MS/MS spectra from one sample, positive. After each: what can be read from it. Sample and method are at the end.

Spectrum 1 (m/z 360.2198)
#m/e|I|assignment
102.055|5|C4H8NO2+
109.102|8|C8H13+
127.112|6|C8H15O+
134.027|16|C4H8NO2S+
200.128|100|C10H18NO3+
231.105|4|C11H19O3S+
232.100|33|C10H18NO3S+
262.147|10|C12H24NO3S+ loss of C6H10O
360.220|5|C18H34NO4S+ precursor
Interpretation: Ion formula probably C18H34NO4S+. Confidence 0.67. tR 513 s.

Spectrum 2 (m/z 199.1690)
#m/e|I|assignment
79.055|13|C6H7+
81.070|94|C6H9+
83.086|17|C6H11+
85.065|10|C5H9O+
93.070|30|C7H9+
95.086|31|C7H11+
97.102|6|C7H13+
99.081|9|C6H11O+
107.086|51|C8H11+ loss of C4H12O2
109.102|8|C8H13+ loss of C4H10O2
111.081|7|C7H11O+ loss of C5H12O
121.101|31|
123.117|30|C9H15+ loss of C3H8O2
135.117|11|C10H15+ loss of C2H8O2
143.085|8|
157.101|11|
163.148|35|C12H19+ loss of 2 H2O
199.169|100|C12H23O2+ precursor
Interpretation: Ion formula C12H23O2+; adduct and structure open. Confidence 1.00. tR 517 s.

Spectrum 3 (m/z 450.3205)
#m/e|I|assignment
95.086|25|C7H11+
105.070|41|C8H9+
107.086|40|C8H11+
112.076|25|C6H10NO+
119.086|62|C9H11+
121.101|39|
133.101|44|
145.101|31|
147.117|100|C11H15+
173.133|31|C13H17+
175.112|41|C12H15O+
189.127|28|C13H17O+
192.138|26|C12H18NO+
193.122|48|C12H17O2+
203.143|24|C14H19O+
210.149|44|C12H20NO2+
414.300|62|C26H40NO3+ loss of 2 H2O
432.310|82|C26H42NO4+ loss of H2O
Interpretation: Ion formula C26H44NO5+; adduct and structure open. Confidence 0.99. tR 518 s.

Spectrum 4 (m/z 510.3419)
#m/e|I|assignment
105.070|20|C8H9+
107.086|26|C8H11+
119.086|46|C9H11+
121.101|27|
133.101|25|
145.101|20|
147.117|71|C11H15+
163.111|16|C11H15O+
165.127|21|C11H17O+
173.133|24|C13H17+
175.112|28|C12H15O+
193.122|49|C12H17O2+
210.149|42|C12H20NO2+
236.149|24|C10H22NO5+
397.274|17|C26H37O3+
414.300|48|C26H40NO3+ loss of C2H8O4
432.311|100|C26H42NO4+ loss of C2H6O3
492.332|37|C28H46NO6+ loss of H2O
Interpretation: Ion formula C28H48NO7+; adduct and structure open. Confidence 0.99. tR 518 s.

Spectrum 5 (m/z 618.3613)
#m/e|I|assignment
152.032|4|
414.226|3|C17H37NO8P+
429.298|70|C20H46O7P+
528.330|23|C24H51NO9P+ loss of C3H6O3
540.248|4|
540.330|77|C25H51NO9P+ loss of C2H6O3
558.340|45|C25H53NO10P+ loss of C2H4O2
600.351|18|C27H55NO11P+ loss of H2O
618.362|100|C27H57NO12P+ precursor
Interpretation: Best formula C27H56NO12P as [M+H]+; not identified further. tR 520 s.

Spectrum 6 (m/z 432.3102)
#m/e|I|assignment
81.071|29|C6H9+
93.071|28|C7H9+
105.070|51|C8H9+
107.086|46|C8H11+
119.086|63|C9H11+
121.102|30|
133.101|36|
135.080|26|
145.101|41|
147.117|100|C11H15+
163.112|25|C11H15O+
165.128|39|C11H17O+
173.132|34|C13H17+
175.112|43|C12H15O+
193.122|45|C12H17O2+
210.149|37|C12H20NO2+
414.301|35|C26H40NO3+ loss of H2O
432.312|38|C26H42NO4+ precursor
Interpretation: Ion formula C26H42NO4+; adduct and structure open. Confidence 1.00. Possibly an in-source product of scan 3. tR 520 s.

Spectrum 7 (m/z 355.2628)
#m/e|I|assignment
81.070|14|C6H9+
93.070|12|C7H9+
95.086|18|C7H11+
105.070|13|C8H9+
107.086|17|C8H11+
109.101|11|C8H13+
119.086|16|C9H11+
121.101|16|
131.086|12|C10H11+
133.102|12|
145.101|20|
147.117|11|C11H15+
159.117|11|
171.117|10|C13H15+
185.132|12|C14H17+
199.148|10|C15H19+
213.164|15|C16H21+
355.264|100|C24H35O2+ precursor
Interpretation: Ion formula C24H35O2+; adduct and structure open. Likely class: Steroids and steroid derivatives. Confidence 1.00. tR 523 s.

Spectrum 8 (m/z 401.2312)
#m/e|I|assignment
80.948|7|
81.071|8|C6H9+
93.070|7|C7H9+
95.050|8|C6H7O+
107.086|9|C8H11+
109.101|100|C8H13+
119.086|7|C9H11+
121.101|6|
133.102|8|
135.081|14|
145.101|6|
151.075|6|C9H11O2+
159.117|7|
161.096|21|C11H13O+
173.133|7|C13H17+
231.102|9|C14H15O3+
383.221|8|
401.228|39|C24H33O5+ precursor
Interpretation: Ion formula C24H33O5+; adduct and structure open. Confidence 1.00. tR 525 s.

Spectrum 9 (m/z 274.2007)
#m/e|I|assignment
86.097|100|C5H12N+
88.076|19|C4H10NO+
102.092|7|C5H12NO+
106.087|15|C4H12NO2+
132.102|20|C6H14NO2+
228.196|57|C13H26NO2+ loss of CH2O2
256.263|18|
Interpretation: C14H28NO4+; most likely C14H27NO4 as [M+H]+. No structure assigned. Likely class: Carboxylic acids and derivatives. Confidence 0.85. tR 525 s.

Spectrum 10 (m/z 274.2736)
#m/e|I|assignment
86.097|23|
88.076|7|
102.092|3|
106.087|6|
132.102|4|
228.196|11|
256.263|6|C16H34NO+ loss of H2O
274.274|100|C16H36NO2+ precursor
Interpretation: Ion formula C16H36NO2+; adduct and structure open. Confidence 1.00. tR 526 s.

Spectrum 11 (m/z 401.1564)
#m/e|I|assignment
80.948|2|
93.070|2|C7H9+
95.086|2|C7H11+
107.086|3|C8H11+
109.065|2|C7H9O+
109.101|13|C8H13+
121.101|3|
133.101|3|
137.096|3|C9H13O+
145.101|3|
161.096|4|C11H13O+
165.016|15|C6H6NaO4+
233.041|5|
257.115|4|C14H18NaO3+
301.104|23|C15H18NaO5+
319.115|2|C15H20NaO6+ loss of C5H6O
383.221|4|
401.156|100|C20H26NaO7+ precursor
Interpretation: C20H26NaO7+; most likely C20H26O7 as [M+Na]+. No structure assigned. Confidence 0.94. tR 528 s.
Ranked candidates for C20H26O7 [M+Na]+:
CC=C(C)C(=O)OC(C1=C(C)C(=O)OC1O)C1(C)C(C)CCC2OC21C=O, p=18%
CC=C(C)C(=O)OC(C1=C(C)C(=O)OC1O)C1(C)C(=CO)C(=O)CCC1C, p=4%
not listed, p=78%

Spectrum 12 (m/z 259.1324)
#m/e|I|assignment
95.050|6|C6H7O+
105.034|100|C7H5O+
109.101|26|C8H13+
137.096|22|C9H13O+
259.133|18|C16H19O3+ precursor
Interpretation: Ion formula C16H19O3+; adduct and structure open. Confidence 1.00. tR 541 s.

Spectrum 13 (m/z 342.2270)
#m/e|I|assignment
79.055|6|C6H7+
81.071|15|C6H9+
86.097|100|C5H12N+
91.055|6|C7H7+
93.070|6|C7H9+
95.086|9|C7H11+
105.070|10|C8H9+
107.086|7|C8H11+
119.086|6|C9H11+
130.086|7|C6H12NO2+
132.102|25|C6H14NO2+
147.117|16|
149.132|5|
165.127|6|
175.112|8|
192.138|5|
260.203|5|
296.222|17|C17H30NO3+ loss of CH2O2
Interpretation: Level 3: related to FA 12:2 amide of leucine, with +O2 (+31.9898 Da). Formula C18H31NO5, [M+H]+. The scaffold is a hypothesis. tR 542 s.

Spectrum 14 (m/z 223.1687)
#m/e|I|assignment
81.070|10|C6H9+
93.070|15|C7H9+
95.086|12|C7H11+
97.065|11|C6H9O+
105.070|10|C8H9+
107.086|16|C8H11+
109.101|10|C8H13+
119.086|9|C9H11+
121.101|21|
125.096|8|C8H13O+ loss of C6H10O
131.085|8|
135.080|9|
145.101|12|
147.117|21|C11H15+ loss of C3H8O2
163.112|16|C11H15O+ loss of C3H8O
187.148|10|C14H19+ loss of 2 H2O
205.158|10|C14H21O+ loss of H2O
223.169|100|C14H23O2+ precursor
Interpretation: Ion formula C14H23O2+; adduct and structure open. Confidence 1.00. tR 545 s.

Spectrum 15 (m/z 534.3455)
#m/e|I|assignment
81.070|28|C6H9+
95.086|17|C7H11+
105.070|12|C8H9+
109.102|16|C8H13+
123.117|13|C9H15+
133.101|18|
135.117|13|C10H15+
145.101|19|
147.117|16|C11H15+
159.117|23|
166.123|37|C10H16NO+
241.196|14|C18H25+
255.211|13|C19H27+
365.320|30|
383.331|58|
401.341|60|
463.288|100|C27H43O4S+ loss of H9NO3
481.300|24|C27H45O5S+ loss of 2 H2O + NH3
Interpretation: Ion formula C27H52NO7S+; adduct and structure open. Confidence 0.99. tR 546 s.

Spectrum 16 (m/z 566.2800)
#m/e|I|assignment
87.045|34|C4H7O2+
95.086|9|C7H11+
101.060|15|C5H9O2+
104.107|10|
109.102|8|C8H13+
119.071|16|C5H11O3+
121.102|9|
149.097|10|C10H13O+
155.070|100|C8H11O3+
159.117|8|
173.081|24|C8H13O4+
205.107|11|C9H17O5+
241.107|12|C12H17O5+
259.118|24|C12H19O6+
291.144|16|C13H23O7+
345.154|15|
377.182|9|C17H29O9+
508.260|44|
Interpretation: C25H44NO13+; most likely C25H40O13 as [M+NH4]+. No structure assigned. Likely class: Carboxylic acids and derivatives. Confidence 0.94. tR 556 s.
Ranked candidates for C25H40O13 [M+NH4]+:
COC(=O)CC(C)OC(=O)CC(C)OC(=O)CC(C)OC(=O)CC(C)OC(=O)CC(C)OC(=O)CC(C)O (in silico), p=16%
not listed, p=84%

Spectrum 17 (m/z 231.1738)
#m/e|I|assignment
79.055|7|C6H7+
91.055|18|C7H7+
93.070|8|C7H9+
95.086|9|C7H11+
105.070|31|C8H9+
119.086|14|C9H11+
121.101|9|
131.086|22|C10H11+
133.101|32|
145.101|21|
147.117|40|C11H15+ loss of C5H8O
157.101|12|C12H13+ loss of C4H10O
171.117|22|C13H15+ loss of C3H8O
175.075|10|
185.132|11|C14H17+ loss of C2H6O
187.148|7|C14H19+ loss of C2H4O
213.164|57|C16H21+ loss of H2O
231.174|100|C16H23O+ precursor
Interpretation: Ion formula C16H23O+; adduct and structure open. Confidence 1.00. tR 557 s.

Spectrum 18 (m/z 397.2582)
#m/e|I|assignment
83.050|7|C5H7O+
101.060|8|C5H9O2+
107.049|24|C7H7O+
119.071|6|C5H11O3+
149.060|20|C9H9O2+
163.112|13|C11H15O+
219.174|12|C15H23O+
267.122|100|C14H19O5+
285.133|21|C14H21O6+
323.185|19|C18H27O5+ loss of C4H10O
Interpretation: C22H37O6+; most likely C22H36O6 as [M+H]+. No structure assigned. Confidence 0.91. tR 559 s.
Ranked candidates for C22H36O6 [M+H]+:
CC(C)(C)c1cc(CCC(=O)OCC(CO)(CO)CO)cc(C(C)(C)C)c1O, p=44%
not listed, p=56%

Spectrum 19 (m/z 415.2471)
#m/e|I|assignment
81.070|7|C6H9+
105.070|6|C8H9+
107.086|6|C8H11+
109.102|100|C8H13+
119.086|8|C9H11+
145.102|5|
159.081|7|C11H11O+
171.117|10|C13H15+
179.107|8|C11H15O2+
199.112|19|C14H15O+
217.122|9|C14H17O2+
227.106|17|C15H15O2+
245.117|7|C15H17O3+
267.122|12|C14H19O5+
268.126|18|
286.136|7|
324.188|5|
415.245|21|C25H35O5+ precursor
Interpretation: Ion formula C25H35O5+; adduct and structure open. Likely class: Prenol lipids. Confidence 1.00. tR 560 s.

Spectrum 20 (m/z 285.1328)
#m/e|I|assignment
77.970|20|
81.070|24|C6H9+
83.050|19|C5H7O+
95.086|23|C7H11+
105.070|20|C8H9+
107.049|100|C7H7O+
107.086|18|C8H11+
109.101|21|C8H13+
119.086|22|C9H11+
133.102|26|
145.101|20|
147.117|20|C11H15+
157.101|21|C12H13+
159.116|21|
171.117|20|C13H15+
211.148|18|
267.121|68|
267.211|17|
Interpretation: C14H21O6+; most likely C14H20O6 as [M+H]+. No structure assigned. Confidence 0.96. tR 560 s.

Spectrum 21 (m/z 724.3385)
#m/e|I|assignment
87.045|25|C4H7O2+
109.102|5|C8H13+
155.070|100|C8H11O3+
159.118|4|
173.081|13|C8H13O4+
191.091|6|C8H15O5+
241.107|15|C12H17O5+
259.118|15|C12H19O6+
286.263|5|
345.153|14|
352.915|5|
Interpretation: C32H54NO17+; most likely C32H50O17 as [M+NH4]+. No structure assigned. Likely class: Carboxylic acids and derivatives. Confidence 0.98. tR 561 s.
Ranked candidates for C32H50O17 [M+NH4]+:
CC(O)CC(=O)OC(C)CC(=O)OC(C)CC(=O)OC(C)CC(=O)OC(C)CC(=O)OC(C)CC(=O)OC(C)CC(=O)OC(C)CC(=O)O (in silico), p=24%
not listed, p=76%

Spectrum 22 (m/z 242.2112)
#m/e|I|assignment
81.070|17|C6H9+
83.086|11|C6H11+
93.070|12|C7H9+
95.086|28|C7H11+
97.065|4|C6H9O+
97.101|4|C7H13+
107.086|4|C8H11+
109.101|18|C8H13+
111.081|4|C7H11O+
119.086|7|C9H11+
133.101|9|
147.117|5|C11H15+ loss of C3H13NO2
175.148|12|C13H19+ loss of CH9NO2
192.174|5|C13H22N+ loss of CH6O2
193.158|4|C13H21O+ loss of CH7NO
210.185|27|C13H24NO+ loss of CH4O
225.185|11|C14H25O2+ loss of NH3
242.211|100|C14H28NO2+ precursor
Interpretation: Ion formula C14H28NO2+; adduct and structure open. Confidence 1.00. tR 561 s.

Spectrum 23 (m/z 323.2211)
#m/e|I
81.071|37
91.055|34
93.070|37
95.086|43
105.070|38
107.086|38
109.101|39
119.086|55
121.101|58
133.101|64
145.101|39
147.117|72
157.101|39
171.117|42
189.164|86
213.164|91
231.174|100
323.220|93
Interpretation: Unassigned. tR 562 s.

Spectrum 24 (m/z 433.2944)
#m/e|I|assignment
81.071|36|C6H9+
93.070|35|C7H9+
95.086|41|C7H11+
105.070|45|C8H9+
107.086|80|C8H11+
119.086|87|C9H11+
121.101|53|
131.085|28|C10H11+
133.101|50|
135.080|72|
145.101|39|
147.117|100|C11H15+
159.117|32|
161.133|28|C12H17+
165.127|45|C11H17O+
173.132|35|C13H17+
175.112|34|C12H15O+
193.122|89|
Interpretation: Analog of terpestacin (CC1=CCC2(C)C(=O)C(=O)C(=C(C)CO)C2CCC(C)C(O)CCC(C)=CCC1); mass difference +30.0106, +CH2O. Likely C26H40O5, observed as [M+H]+. The link is tentative. tR 569 s.

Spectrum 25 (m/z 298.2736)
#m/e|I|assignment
81.070|90|C6H9+
83.086|68|C6H11+
93.070|23|C7H9+
95.086|100|C7H11+
97.102|70|C7H13+
109.101|57|C8H13+
111.117|33|C8H15+
123.117|37|C9H15+
133.101|31|
137.133|23|C10H17+
141.127|33|C9H17O+
147.117|25|C11H15+
155.143|27|C10H19O+
163.112|29|C11H15O+
245.226|55|C18H29+ loss of 2 H2O + NH3
263.237|43|C18H31O+ loss of H2O + NH3
281.247|24|
298.275|31|C18H36NO2+ precursor
Interpretation: Ion formula C18H36NO2+; adduct and structure open. Likely class: Fatty Acyls. Confidence 1.00. tR 570 s.

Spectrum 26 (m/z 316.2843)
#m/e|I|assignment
81.070|100|C6H9+
83.086|55|C6H11+
93.070|21|C7H9+
95.086|87|C7H11+
97.102|67|C7H13+
107.086|29|C8H11+
109.101|56|C8H13+
111.117|26|C8H15+
119.086|19|C9H11+
121.101|28|
123.117|43|C9H15+
133.101|35|
135.117|20|C10H15+
149.133|20|C11H17+
245.226|55|C18H29+ loss of H9NO3
263.237|50|C18H31O+ loss of 2 H2O + NH3
298.275|23|C18H36NO2+ loss of H2O
299.258|30|C18H35O3+ loss of NH3
Interpretation: Ion formula C18H38NO3+; adduct and structure open. Confidence 1.00. tR 571 s.

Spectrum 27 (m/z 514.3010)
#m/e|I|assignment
81.070|10|C6H9+
83.050|28|C5H7O+
95.086|9|C7H11+
101.060|10|C5H9O2+
104.107|19|
107.050|21|C7H7O+
107.086|10|C8H11+
109.102|12|C8H13+
149.060|17|C9H9O2+
163.112|35|C11H15O+
184.074|13|C9H12O4+•
219.086|68|C9H15O6+
219.174|31|C15H23O+
267.122|100|C14H19O5+
285.134|13|C14H21O6+
323.186|44|C18H27O5+
367.138|73|
423.200|92|
Interpretation: C26H44NO9+; most likely C26H40O9 as [M+NH4]+. No structure assigned. Likely class: Benzene and substituted derivatives. Confidence 0.96. tR 572 s.
Ranked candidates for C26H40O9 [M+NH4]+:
CC(C)(C)c1cc(CCC(=O)OCC(CO)(CO)COC(=O)CCC(=O)O)cc(C(C)(C)C)c1O (in silico), p=17%
not listed, p=83%

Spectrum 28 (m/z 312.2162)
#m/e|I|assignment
81.070|5|C6H9+
93.070|6|C7H9+
97.065|9|C6H9O+
98.097|10|C6H12N+
111.081|8|C7H11O+
114.092|11|C6H12NO+
125.096|6|C8H13O+
135.117|11|C10H15+
141.127|15|C9H17O+
152.143|28|C10H18N+
153.127|54|C10H17O+
154.086|11|C8H12NO2+
170.154|100|C10H20NO+
198.149|17|C11H20NO2+
216.159|91|C11H22NO3+ loss of C6H8O
266.211|49|C16H28NO2+ loss of CH2O2
294.207|6|C17H28NO3+ loss of H2O
312.217|9|C17H30NO4+ precursor
Interpretation: Ion formula C17H30NO4+; adduct and structure open. Confidence 1.00. tR 574 s.

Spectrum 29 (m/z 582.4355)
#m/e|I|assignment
81.070|5|C6H9+
95.086|5|C7H11+
97.065|9|C6H9O+
107.086|4|C8H11+
109.101|4|C8H13+
110.097|5|C7H12N+
121.101|4|
133.102|5|
147.117|6|C11H15+
156.102|15|C8H14NO2+
238.180|8|C14H24NO2+
312.216|9|
472.381|9|C30H50NO3+
490.390|9|C30H52NO4+ loss of C3H8O3
528.405|6|C33H54NO4+ loss of 3 H2O
546.416|20|C33H56NO5+ loss of 2 H2O
564.428|27|C33H58NO6+ loss of H2O
582.437|100|C33H60NO7+ precursor
Interpretation: Ion formula C33H60NO7+; adduct and structure open. Confidence 0.94. tR 577 s.

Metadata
Source given for the study: environmental samples
Acquired on: Q Exactive
Study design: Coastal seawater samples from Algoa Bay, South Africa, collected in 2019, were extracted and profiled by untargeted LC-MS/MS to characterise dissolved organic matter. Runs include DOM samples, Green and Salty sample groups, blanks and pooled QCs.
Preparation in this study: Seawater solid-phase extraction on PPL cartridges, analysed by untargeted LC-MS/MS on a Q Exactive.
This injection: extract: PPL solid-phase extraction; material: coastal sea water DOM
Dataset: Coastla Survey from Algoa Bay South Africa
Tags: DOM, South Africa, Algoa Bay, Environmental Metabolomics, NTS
